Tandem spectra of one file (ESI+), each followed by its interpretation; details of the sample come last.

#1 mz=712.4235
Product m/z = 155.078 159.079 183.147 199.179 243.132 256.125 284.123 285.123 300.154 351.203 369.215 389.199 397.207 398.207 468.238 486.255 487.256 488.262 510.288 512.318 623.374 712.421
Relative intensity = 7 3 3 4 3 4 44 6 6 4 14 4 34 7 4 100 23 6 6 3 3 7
C33H58N7O10+; most likely C33H57N7O10 as [M+H]+. No structure assigned. tR 215 s.
Assigned peaks: 285.123 C16H17N2O3+ | 468.238 C16H34N7O9+ | 712.421 C33H58N7O10+ precursor

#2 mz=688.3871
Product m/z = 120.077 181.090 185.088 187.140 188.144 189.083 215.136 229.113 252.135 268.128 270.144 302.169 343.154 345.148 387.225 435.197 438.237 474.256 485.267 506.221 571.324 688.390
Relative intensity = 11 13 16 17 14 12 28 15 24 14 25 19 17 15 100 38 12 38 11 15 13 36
Formula C40H46FN9O ([M+H]+), rings plus double bonds: 22. No structure assigned. tR 185 s.
Assigned peaks: 189.083 C11H10FN2+ | 229.113 C14H14FN2+ | 252.135 C10H15FN7+ | 268.128 C13H14N7+ | 270.144 C13H16N7+ | 302.169 C14H20N7O+ | 343.154 C21H19N4O+ | 435.197 C28H24FN4+ | 506.221 C28H25FN9+ (loss of C12H22O) | 688.390 C40H47FN9O+ precursor

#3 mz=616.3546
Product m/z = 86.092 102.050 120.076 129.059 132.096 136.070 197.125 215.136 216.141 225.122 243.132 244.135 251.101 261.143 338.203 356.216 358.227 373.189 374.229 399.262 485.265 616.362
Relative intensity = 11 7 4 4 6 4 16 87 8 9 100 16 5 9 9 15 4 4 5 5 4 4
C28H50N5O10+; most likely C28H49N5O10 as [M+H]+. No structure assigned. tR 236 s.
Assigned peaks: 120.076 C3H10N3O2+ | 136.070 C3H10N3O3+ | 197.125 C5H17N4O4+ | 251.101 C12H15N2O4+ | 261.143 C11H21N2O5+ | 338.203 C12H28N5O6+

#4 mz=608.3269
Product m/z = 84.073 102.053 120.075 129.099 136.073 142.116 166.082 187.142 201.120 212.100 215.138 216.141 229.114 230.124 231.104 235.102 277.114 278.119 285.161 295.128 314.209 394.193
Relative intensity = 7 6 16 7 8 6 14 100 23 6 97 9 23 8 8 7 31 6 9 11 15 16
C29H46N5O9+; most likely C29H45N5O9 as [M+H]+. No structure assigned. Likely class: Carboxylic acids and derivatives. tR 226 s.
Candidates for C29H45N5O9 [M+H]+, with the chance of each: CCC(C)C(NC(=O)C(N)C(C)O)C(=O)NC(C(=O)NC(CCC(=O)O)C(=O)NC(Cc1ccccc1)C(=O)O)C(C)C (in silico): 0.09 | CC(C)CC(NC(=O)C(N)C(C)O)C(=O)NC(C(=O)NC(CCC(=O)O)C(=O)NC(Cc1ccccc1)C(=O)O)C(C)C (in silico): 0.03 | other: 0.88
Assigned peaks: 120.075 C3H10N3O2+ | 166.082 C4H12N3O4+ | 215.138 C10H19N2O3+ | 229.114 C5H17N4O6+ | 230.124 C8H16N5O3+ | 235.102 C7H15N4O5+ | 277.114 C9H17N4O6+ | 295.128 C14H19N2O5+

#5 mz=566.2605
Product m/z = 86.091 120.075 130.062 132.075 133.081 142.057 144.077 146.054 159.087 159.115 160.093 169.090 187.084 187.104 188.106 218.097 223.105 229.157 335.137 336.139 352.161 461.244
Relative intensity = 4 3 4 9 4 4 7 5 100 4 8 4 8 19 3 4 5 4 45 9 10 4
C29H36N5O7+; most likely C29H35N5O7 as [M+H]+. No structure assigned. Likely class: Polypeptides. tR 250 s.
Candidates for C29H35N5O7 [M+H]+, with the chance of each: CC(C)C(NC(=O)C(N)CC(=O)O)C(=O)NC(Cc1c[nH]c2ccccc12)C(=O)NC(Cc1ccccc1)C(=O)O (in silico): 0.13 | CC(C)C(N)C(=O)NC(CC(=O)O)C(=O)NC(Cc1c[nH]c2ccccc12)C(=O)NC(Cc1ccccc1)C(=O)O (in silico): 0.05 | other: 0.82
Assigned peaks: 132.075 C4H10N3O2+ | 144.077 C5H10N3O2+ | 159.087 C5H11N4O2+ | 218.097 C16H12N+ | 352.161 C15H22N5O5+

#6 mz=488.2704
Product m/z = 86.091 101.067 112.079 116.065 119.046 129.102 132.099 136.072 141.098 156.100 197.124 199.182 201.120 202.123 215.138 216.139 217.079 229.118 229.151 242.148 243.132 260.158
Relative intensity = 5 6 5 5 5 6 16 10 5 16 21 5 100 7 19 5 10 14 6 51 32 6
C21H38N5O8+; most likely C21H37N5O8 as [M+H]+. No structure assigned. tR 206 s.
Assigned peaks: 119.046 C3H7N2O3+ | 129.102 C6H13N2O+ | 136.072 C3H10N3O3+ | 197.124 C5H17N4O4+ | 215.138 C10H19N2O3+ | 229.118 C10H17N2O4+ | 242.148 C11H20N3O3+ | 243.132 C11H19N2O4+ | 260.158 C11H22N3O4+

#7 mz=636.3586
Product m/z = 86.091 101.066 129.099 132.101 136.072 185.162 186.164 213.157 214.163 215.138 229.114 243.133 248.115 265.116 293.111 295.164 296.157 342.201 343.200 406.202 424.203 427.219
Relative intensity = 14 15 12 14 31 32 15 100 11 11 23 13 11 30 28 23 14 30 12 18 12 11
C31H50N5O9+; most likely C31H49N5O9 as [M+H]+. No structure assigned. tR 229 s.
Assigned peaks: 132.101 C6H14NO2+ | 136.072 C3H10N3O3+ | 215.138 C10H19N2O3+ | 229.114 C5H17N4O6+ | 243.133 C11H19N2O4+ | 248.115 C11H14N5O2+ | 295.164 C15H23N2O4+ | 296.157 C9H22N5O6+ | 342.201 C16H28N3O5+ | 343.200 C20H27N2O3+ | 424.203 C15H30N5O9+

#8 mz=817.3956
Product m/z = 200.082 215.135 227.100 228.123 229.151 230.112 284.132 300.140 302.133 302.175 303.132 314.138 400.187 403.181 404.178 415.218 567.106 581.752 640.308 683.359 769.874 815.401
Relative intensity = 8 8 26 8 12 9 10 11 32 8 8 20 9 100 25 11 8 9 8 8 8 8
Unknown. tR 193 s.

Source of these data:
Species: Homo sapiens
Instrument: maXis
Preparation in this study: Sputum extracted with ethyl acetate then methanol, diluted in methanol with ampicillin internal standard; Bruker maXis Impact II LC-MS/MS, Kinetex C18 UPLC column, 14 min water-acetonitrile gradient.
Clinical group: cystic fibrosis
Extract: ethyl acetate and methanol
Method: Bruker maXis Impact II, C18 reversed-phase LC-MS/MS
Material: sputum
Project: Longitudinal CF Sputum Samples
MassIVE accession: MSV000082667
